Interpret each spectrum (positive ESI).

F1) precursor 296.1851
59.0496 6 C3H7O+
96.0806 11 C6H10N+
109.0648 4 C7H9O+
111.0803 5 C7H11O+
124.0758 20 C7H10NO+
125.0837 12
126.0914 25 C7H12NO+
180.1020 6 C10H14NO2+
198.1130 6 C10H16NO3+ (C6H10O lost)
209.1173 5 C12H17O3+ (C4H9NO lost)
238.0705 7
250.1797 6 C15H24NO2+ (CH2O2 lost)
278.1749 12 C16H24NO3+ (H2O lost)
296.1853 100 C16H26NO4+ precursor
Assignment: The ion is C16H26NO4+. Observed at 2.7 min.

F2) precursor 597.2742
85.0285 6 C4H5O2+
121.0649 6 C8H9O+
127.0385 5 C6H7O3+
175.1113 5 C12H15O+
187.0757 6 C12H11O2+
205.0473 24
216.8750 5
217.1224 8 C14H17O2+
235.1328 11 C14H19O3+
249.1120 100 C14H17O4+
250.1151 9
251.1266 5
253.1429 15 C14H21O4+
506.0421 5
Assignment: The ion is C26H45O15+. This ion alone may not settle the call. Observed at 2.8 min.

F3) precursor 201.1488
71.0494 47 C4H7O+
95.0855 100 C7H11+
107.0857 37 C8H11+ (C3H10O3 lost)
115.9795 31
119.0856 85 C9H11+ (C2H10O3 lost)
121.1013 36 C9H13+ (C2H8O3 lost)
123.1169 95 C9H15+ (C2H6O3 lost)
125.0962 60 C8H13O+ (C3H8O2 lost)
128.1434 43
131.9744 84
137.0964 90 C9H13O+ (C2H8O2 lost)
159.9690 32
167.1066 65 C10H15O2+ (CH6O lost)
184.1333 29
Assignment: Likely formula C11H20O3 ([M+H]+, ion C11H21O3+). Observed at 2.9 min.

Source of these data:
Species: Homo sapiens
MS platform: Q Exactive
Study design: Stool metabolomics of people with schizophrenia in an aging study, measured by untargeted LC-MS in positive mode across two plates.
Clinical group: schizophrenia
Method: positive mode, Q Exactive
Material: stool
Study: Schizophrenia and aging study
